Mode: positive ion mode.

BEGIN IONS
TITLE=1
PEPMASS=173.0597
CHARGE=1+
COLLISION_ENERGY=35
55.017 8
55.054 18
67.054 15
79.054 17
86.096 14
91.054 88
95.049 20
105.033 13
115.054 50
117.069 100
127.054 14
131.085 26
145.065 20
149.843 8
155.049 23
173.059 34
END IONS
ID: The ion is best explained as C11H9O2+. RT 45 s.
Assigned peaks: 173.059 = C11H9O2+ precursor; 155.049 = C11H7O+ (loss of H2O); 145.065 = C10H9O+ (loss of CO); 127.054 = C10H7+ (loss of CH2O2); 117.069 = C9H9+ (loss of C2O2); 115.054 = C9H7+ (loss of C2H2O2); 105.033 = C7H5O+ (loss of C4H4O); 91.054 = C7H7+ (loss of C4H2O2); 55.017 = C3H3O+

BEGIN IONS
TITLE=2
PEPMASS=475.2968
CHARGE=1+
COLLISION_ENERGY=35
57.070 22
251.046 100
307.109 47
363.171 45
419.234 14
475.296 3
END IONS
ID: Ion formula C28H44O4P+; adduct and structure open. Class: Organic phosphoric acids and derivatives. Estimated probability 1.00. RT 50 s.
Assigned peaks: 475.296 = C28H44O4P+ precursor; 419.234 = C24H36O4P+ (loss of C4H8); 363.171 = C20H28O4P+; 307.109 = C16H20O4P+; 251.046 = C12H12O4P+; 57.070 = C4H9+

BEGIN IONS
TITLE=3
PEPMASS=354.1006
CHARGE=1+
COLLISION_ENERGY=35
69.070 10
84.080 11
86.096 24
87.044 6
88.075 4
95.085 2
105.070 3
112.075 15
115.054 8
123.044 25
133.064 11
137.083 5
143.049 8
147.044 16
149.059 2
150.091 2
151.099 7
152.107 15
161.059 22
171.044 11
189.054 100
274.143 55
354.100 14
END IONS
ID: Likely formula C16H19NO6S ([M+H]+, ion C16H20NO6S+). Estimated probability 0.97. RT 50 s.
Assigned peaks: 354.100 = C16H20NO6S+ precursor; 274.143 = C16H20NO3+ (loss of SO3); 189.054 = C11H9O3+; 171.044 = C11H7O2+; 161.059 = C10H9O2+; 152.107 = C9H14NO+; 147.044 = C9H7O2+; 143.049 = C10H7O+; 133.064 = C9H9O+; 123.044 = C7H7O2+; 115.054 = C9H7+; 112.075 = C6H10NO+; 88.075 = C4H10NO+; 87.044 = C4H7O2+; 86.096 = C5H12N+; 84.080 = C5H10N+; 69.070 = C5H9+
Structure candidates for C16H19NO6S [M+H]+, most likely first: 8% O=C(C=CC=Cc1ccc(O)c(OS(=O)(=O)O)c1)N1CCCCC1 (in silico); 7% O=C(C=CC=Cc1ccc(OS(=O)(=O)O)c(O)c1)N1CCCCC1 (in silico); 85% none of these

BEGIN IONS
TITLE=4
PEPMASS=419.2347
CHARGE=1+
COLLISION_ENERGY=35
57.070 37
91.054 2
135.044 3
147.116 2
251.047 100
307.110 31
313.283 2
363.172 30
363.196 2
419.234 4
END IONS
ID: Ion formula C24H36O4P+; adduct and structure open. Class: Organic phosphoric acids and derivatives. Possibly formed in the source. Estimated probability 0.99. RT 51 s.
Assigned peaks: 419.234 = C24H36O4P+ precursor; 363.172 = C20H28O4P+ (loss of C4H8); 251.047 = C12H12O4P+; 57.070 = C4H9+

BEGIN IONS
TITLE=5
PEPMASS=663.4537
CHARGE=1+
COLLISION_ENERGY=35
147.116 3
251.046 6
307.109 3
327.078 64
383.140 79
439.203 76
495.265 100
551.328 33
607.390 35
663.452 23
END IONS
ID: Ion formula C42H64O4P+; adduct and structure open. Class: Organic phosphoric acids and derivatives. Estimated probability 1.00. RT 53 s.
Assigned peaks: 663.452 = C42H64O4P+ precursor; 607.390 = C38H56O4P+ (loss of C4H8); 551.328 = C34H48O4P+; 495.265 = C30H40O4P+; 439.203 = C26H32O4P+; 383.140 = C22H24O4P+; 327.078 = C18H16O4P+; 251.046 = C12H12O4P+

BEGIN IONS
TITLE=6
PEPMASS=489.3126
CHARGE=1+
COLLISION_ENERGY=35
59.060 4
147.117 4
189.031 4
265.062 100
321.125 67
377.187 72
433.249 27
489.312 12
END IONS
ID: Likely formula C29H45O4P ([M+H]+, ion C29H46O4P+). Class: Organic phosphoric acids and derivatives. Estimated probability 0.94. RT 54 s.
Assigned peaks: 489.312 = C29H46O4P+ precursor; 433.249 = C25H38O4P+ (loss of C4H8); 377.187 = C21H30O4P+; 321.125 = C17H22O4P+; 265.062 = C13H14O4P+; 189.031 = C7H10O4P+
Structure candidates for C29H45O4P [M+H]+, most likely first: 30% bis(2,4-ditert-butylphenyl) methyl phosphate, COP(=O)(Oc1ccc(C(C)(C)C)cc1C(C)(C)C)Oc1ccc(C(C)(C)C)cc1C(C)(C)C; 8% Cc1cc(C(C)(C)C)c(OP(=O)(O)Oc2ccc(C(C)(C)C)cc2C(C)(C)C)c(C(C)(C)C)c1 (in silico); 62% none of these

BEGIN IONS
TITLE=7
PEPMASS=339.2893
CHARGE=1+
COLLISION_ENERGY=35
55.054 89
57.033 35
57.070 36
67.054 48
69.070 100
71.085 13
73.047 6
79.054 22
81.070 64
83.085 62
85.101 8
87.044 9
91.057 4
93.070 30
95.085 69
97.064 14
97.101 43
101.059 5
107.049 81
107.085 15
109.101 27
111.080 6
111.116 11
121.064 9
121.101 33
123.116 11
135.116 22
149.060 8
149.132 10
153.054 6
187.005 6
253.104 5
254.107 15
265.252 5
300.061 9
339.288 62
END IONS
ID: Likely formula C21H40O4 ([M+H-H2O]+, ion C21H39O3+). Class: Glycerolipids. Estimated probability 0.96. RT 54 s.
Assigned peaks: 339.288 = C21H39O3+ precursor; 265.252 = C18H33O+ (loss of C3H6O2); 149.132 = C11H17+; 135.116 = C10H15+; 123.116 = C9H15+; 121.101 = C9H13+; 121.064 = C8H9O+; 111.116 = C8H15+; 111.080 = C7H11O+; 109.101 = C8H13+; 107.085 = C8H11+; 107.049 = C7H7O+; 101.059 = C5H9O2+; 97.101 = C7H13+; 97.064 = C6H9O+; 95.085 = C7H11+; 93.070 = C7H9+; 87.044 = C4H7O2+; 85.101 = C6H13+; 83.085 = C6H11+; 81.070 = C6H9+; 79.054 = C6H7+; 71.085 = C5H11+; 69.070 = C5H9+; 67.054 = C5H7+; 57.070 = C4H9+; 57.033 = C3H5O+; 55.054 = C4H7+

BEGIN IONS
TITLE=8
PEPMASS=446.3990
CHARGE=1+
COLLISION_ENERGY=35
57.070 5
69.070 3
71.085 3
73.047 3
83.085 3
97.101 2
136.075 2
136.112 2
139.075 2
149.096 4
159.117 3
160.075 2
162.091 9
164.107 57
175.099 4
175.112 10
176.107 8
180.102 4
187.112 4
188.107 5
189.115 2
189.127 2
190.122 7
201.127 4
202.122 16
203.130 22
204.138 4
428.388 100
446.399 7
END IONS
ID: Ion formula C29H52NO2+; adduct and structure open. Class: Prenol lipids. Estimated probability 0.91. RT 54 s.
Assigned peaks: 446.399 = C29H52NO2+ precursor; 428.388 = C29H50NO+ (loss of H2O); 203.130 = C13H17NO+•; 202.122 = C13H16NO+; 190.122 = C12H16NO+; 188.107 = C12H14NO+; 187.112 = C13H15O+; 180.102 = C10H14NO2+; 176.107 = C11H14NO+; 175.112 = C12H15O+; 164.107 = C10H14NO+; 162.091 = C10H12NO+; 57.070 = C4H9+
Structure candidates for C29H51NO2 [M+H]+, most likely first: 18% Cc1c(C)c2c(c(C)c1NO)CCC(C)(CCCC(C)CCCC(C)CCCC(C)C)O2; 82% none of these

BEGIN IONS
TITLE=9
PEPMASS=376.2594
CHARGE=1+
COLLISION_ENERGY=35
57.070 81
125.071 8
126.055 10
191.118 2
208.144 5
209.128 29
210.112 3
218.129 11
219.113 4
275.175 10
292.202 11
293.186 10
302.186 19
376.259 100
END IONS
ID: Ion formula C21H34N3O3+; adduct and structure open. Class: Benzene and substituted derivatives. Estimated probability 0.97. RT 57 s.
Assigned peaks: 376.259 = C21H34N3O3+ precursor; 302.186 = C17H24N3O2+ (loss of C4H10O); 293.186 = C16H25N2O3+ (loss of C5H9N); 275.175 = C16H23N2O2+; 219.113 = C12H15N2O2+; 218.129 = C12H16N3O+; 209.128 = C11H17N2O2+; 208.144 = C11H18N3O+; 126.055 = C6H8NO2+; 125.071 = C6H9N2O+; 57.070 = C4H9+

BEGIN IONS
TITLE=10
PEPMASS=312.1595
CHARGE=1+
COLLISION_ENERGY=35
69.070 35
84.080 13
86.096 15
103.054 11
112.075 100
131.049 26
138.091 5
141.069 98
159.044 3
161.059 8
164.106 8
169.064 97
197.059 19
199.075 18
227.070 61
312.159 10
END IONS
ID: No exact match. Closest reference: Piperine, O=C(C=CC=Cc1ccc2c(c1)OCO2)N1CCCCC1 ([M+H]+ 286.1438), shifted by +26.0157 (+C2H2). Formula C19H21NO3, [M+H]+. Probably C2H2 more (two carbons and a double bond); the site is not known. The scaffold is a hypothesis. RT 58 s.
Assigned peaks: 312.159 = C19H22NO3+ precursor; 227.070 = C14H11O3+ (loss of C5H11N); 199.075 = C13H11O2+; 197.059 = C13H9O2+; 169.064 = C12H9O+; 161.059 = C10H9O2+; 159.044 = C10H7O2+; 141.069 = C11H9+; 138.091 = C8H12NO+; 131.049 = C9H7O+; 112.075 = C6H10NO+; 103.054 = C8H7+; 86.096 = C5H12N+; 84.080 = C5H10N+; 69.070 = C5H9+

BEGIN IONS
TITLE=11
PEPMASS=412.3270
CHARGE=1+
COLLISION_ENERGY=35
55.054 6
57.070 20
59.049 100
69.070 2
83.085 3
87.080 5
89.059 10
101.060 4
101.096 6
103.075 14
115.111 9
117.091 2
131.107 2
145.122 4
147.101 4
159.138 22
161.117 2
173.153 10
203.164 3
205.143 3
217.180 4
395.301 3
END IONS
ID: Likely formula C20H42O7 ([M+NH4]+, ion C20H46NO7+). Class: Organooxygen compounds. Estimated probability 0.96. RT 60 s.
Assigned peaks: 173.153 = C10H21O2+; 159.138 = C9H19O2+; 115.111 = C7H15O+; 103.075 = C5H11O2+; 101.096 = C6H13O+; 89.059 = C4H9O2+; 87.080 = C5H11O+; 59.049 = C3H7O+; 57.070 = C4H9+; 55.054 = C4H7+

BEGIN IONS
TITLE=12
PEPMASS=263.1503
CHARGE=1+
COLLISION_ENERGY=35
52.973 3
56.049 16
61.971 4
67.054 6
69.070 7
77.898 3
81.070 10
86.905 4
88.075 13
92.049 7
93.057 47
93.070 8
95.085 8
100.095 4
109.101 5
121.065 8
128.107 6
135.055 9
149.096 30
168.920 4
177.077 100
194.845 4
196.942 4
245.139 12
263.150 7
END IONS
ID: Likely formula C13H18N4O2 ([M+H]+, ion C13H19N4O2+). Estimated probability 0.93. RT 69 s.
Assigned peaks: 263.150 = C13H19N4O2+ precursor; 245.139 = C13H17N4O+ (loss of H2O); 177.077 = C8H9N4O+ (loss of C5H10O); 149.096 = C10H13O+; 135.055 = C7H7N2O+; 128.107 = C7H14NO+; 121.065 = C8H9O+; 109.101 = C8H13+; 95.085 = C7H11+; 93.070 = C7H9+; 93.057 = C6H7N+•; 92.049 = C6H6N+; 88.075 = C4H10NO+; 81.070 = C6H9+; 69.070 = C5H9+; 67.054 = C5H7+; 56.049 = C3H6N+

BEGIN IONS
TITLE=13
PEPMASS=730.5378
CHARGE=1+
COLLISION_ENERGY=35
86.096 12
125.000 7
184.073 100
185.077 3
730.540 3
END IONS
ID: PC 32:2, C40H76NO8P, [M+H]+; phosphatidylcholine by its class-specific fragments. Only the total of carbons and double bonds is known. RT 69 s.
Assigned peaks: 730.540 = C40H77NO8P+ precursor; 184.073 = C5H15NO4P+; 125.000 = C2H6O4P+; 86.096 = C5H12N+

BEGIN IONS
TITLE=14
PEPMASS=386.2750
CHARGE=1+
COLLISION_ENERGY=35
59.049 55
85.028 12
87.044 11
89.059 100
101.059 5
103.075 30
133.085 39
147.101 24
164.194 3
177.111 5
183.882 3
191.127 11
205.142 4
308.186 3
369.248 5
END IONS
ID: Likely formula C17H36O8 ([M+NH4]+, ion C17H40NO8+). Estimated probability 0.99. RT 70 s.
Assigned peaks: 369.248 = C17H37O8+ (loss of NH3); 191.127 = C9H19O4+; 177.111 = C8H17O4+; 147.101 = C7H15O3+; 133.085 = C6H13O3+; 103.075 = C5H11O2+; 101.059 = C5H9O2+; 89.059 = C4H9O2+; 87.044 = C4H7O2+; 85.028 = C4H5O2+; 59.049 = C3H7O+

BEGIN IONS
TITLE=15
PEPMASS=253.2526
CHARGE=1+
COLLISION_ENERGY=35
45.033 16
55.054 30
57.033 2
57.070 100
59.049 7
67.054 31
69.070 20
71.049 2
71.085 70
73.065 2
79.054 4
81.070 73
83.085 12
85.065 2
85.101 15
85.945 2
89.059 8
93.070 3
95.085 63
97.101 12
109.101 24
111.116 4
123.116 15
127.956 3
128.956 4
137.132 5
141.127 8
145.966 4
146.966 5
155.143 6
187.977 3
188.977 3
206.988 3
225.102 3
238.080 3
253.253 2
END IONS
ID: Ion formula C17H33O+; adduct and structure open. Class: Fatty Acyls. Estimated probability 1.00. RT 80 s.
Assigned peaks: 253.253 = C17H33O+ precursor; 155.143 = C10H19O+ (loss of C7H14); 141.127 = C9H17O+; 137.132 = C10H17+; 123.116 = C9H15+; 109.101 = C8H13+; 97.101 = C7H13+; 95.085 = C7H11+; 85.101 = C6H13+; 83.085 = C6H11+; 81.070 = C6H9+; 71.085 = C5H11+; 69.070 = C5H9+; 67.054 = C5H7+; 59.049 = C3H7O+; 57.070 = C4H9+; 55.054 = C4H7+; 45.033 = C2H5O+

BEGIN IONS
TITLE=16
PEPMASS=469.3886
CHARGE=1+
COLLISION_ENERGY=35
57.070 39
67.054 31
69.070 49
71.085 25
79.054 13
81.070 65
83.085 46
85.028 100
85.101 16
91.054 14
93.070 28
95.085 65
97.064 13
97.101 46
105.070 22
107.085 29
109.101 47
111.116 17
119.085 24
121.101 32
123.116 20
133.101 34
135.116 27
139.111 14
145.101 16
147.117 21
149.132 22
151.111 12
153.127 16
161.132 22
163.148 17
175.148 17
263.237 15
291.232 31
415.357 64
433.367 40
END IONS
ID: Formula C28H52O5 ([M+H]+), rings plus double bonds: 3. No structure assigned. RT 81 s.
Assigned peaks: 433.367 = C28H49O3+ (loss of 2 H2O); 415.357 = C28H47O2+ (loss of 3 H2O); 263.237 = C18H31O+; 175.148 = C13H19+; 163.148 = C12H19+; 161.132 = C12H17+; 153.127 = C10H17O+; 151.111 = C10H15O+; 149.132 = C11H17+; 147.117 = C11H15+; 145.101 = C11H13+; 139.111 = C9H15O+; 135.116 = C10H15+; 133.101 = C10H13+; 123.116 = C9H15+; 121.101 = C9H13+; 119.085 = C9H11+; 111.116 = C8H15+; 109.101 = C8H13+; 107.085 = C8H11+; 105.070 = C8H9+; 97.101 = C7H13+; 97.064 = C6H9O+; 95.085 = C7H11+; 93.070 = C7H9+; 91.054 = C7H7+; 85.101 = C6H13+; 85.028 = C4H5O2+; 83.085 = C6H11+; 81.070 = C6H9+; 79.054 = C6H7+; 71.085 = C5H11+; 69.070 = C5H9+; 67.054 = C5H7+; 57.070 = C4H9+

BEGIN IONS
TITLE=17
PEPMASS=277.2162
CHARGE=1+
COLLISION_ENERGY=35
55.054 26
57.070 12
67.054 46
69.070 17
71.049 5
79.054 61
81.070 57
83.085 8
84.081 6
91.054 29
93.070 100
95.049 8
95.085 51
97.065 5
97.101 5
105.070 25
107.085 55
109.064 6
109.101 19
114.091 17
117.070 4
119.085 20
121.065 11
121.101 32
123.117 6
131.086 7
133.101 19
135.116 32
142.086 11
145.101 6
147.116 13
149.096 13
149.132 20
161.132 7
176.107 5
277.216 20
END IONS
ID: Ion formula C18H29O2+; adduct and structure open. Estimated probability 1.00. RT 82 s.
Assigned peaks: 277.216 = C18H29O2+ precursor; 161.132 = C12H17+; 149.132 = C11H17+; 149.096 = C10H13O+; 147.116 = C11H15+; 145.101 = C11H13+; 135.116 = C10H15+; 133.101 = C10H13+; 131.086 = C10H11+; 123.117 = C9H15+; 121.101 = C9H13+; 121.065 = C8H9O+; 119.085 = C9H11+; 117.070 = C9H9+; 109.101 = C8H13+; 109.064 = C7H9O+; 107.085 = C8H11+; 105.070 = C8H9+; 97.101 = C7H13+; 97.065 = C6H9O+; 95.085 = C7H11+; 95.049 = C6H7O+; 93.070 = C7H9+; 91.054 = C7H7+; 83.085 = C6H11+; 81.070 = C6H9+; 79.054 = C6H7+; 71.049 = C4H7O+; 69.070 = C5H9+; 67.054 = C5H7+; 57.070 = C4H9+; 55.054 = C4H7+

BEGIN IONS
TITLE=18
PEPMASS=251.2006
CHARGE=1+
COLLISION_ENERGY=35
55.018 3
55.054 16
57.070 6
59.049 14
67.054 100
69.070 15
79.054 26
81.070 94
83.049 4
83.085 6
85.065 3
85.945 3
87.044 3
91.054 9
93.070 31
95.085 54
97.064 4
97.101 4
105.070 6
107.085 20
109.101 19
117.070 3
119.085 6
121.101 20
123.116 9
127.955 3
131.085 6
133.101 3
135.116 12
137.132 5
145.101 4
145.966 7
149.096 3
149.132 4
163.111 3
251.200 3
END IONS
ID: Ion formula C16H27O2+; adduct and structure open. Estimated probability 1.00. RT 82 s.
Assigned peaks: 251.200 = C16H27O2+ precursor; 149.132 = C11H17+; 137.132 = C10H17+; 135.116 = C10H15+; 131.085 = C10H11+; 123.116 = C9H15+; 121.101 = C9H13+; 119.085 = C9H11+; 109.101 = C8H13+; 107.085 = C8H11+; 105.070 = C8H9+; 95.085 = C7H11+; 93.070 = C7H9+; 91.054 = C7H7+; 83.085 = C6H11+; 81.070 = C6H9+; 79.054 = C6H7+; 69.070 = C5H9+; 67.054 = C5H7+; 59.049 = C3H7O+; 57.070 = C4H9+; 55.054 = C4H7+

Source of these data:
Species: Homo sapiens
Acquired on: Thermo Orbitrap Fusion Lumos Tribrid
Material: bone marrow serum
Time: day 28 after CAR T infusion
Treatment: CD19 CAR T cell therapy
Method: HILIC positive
Clinical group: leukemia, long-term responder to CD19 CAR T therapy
This injection: sample source: Bone marrow serum
Data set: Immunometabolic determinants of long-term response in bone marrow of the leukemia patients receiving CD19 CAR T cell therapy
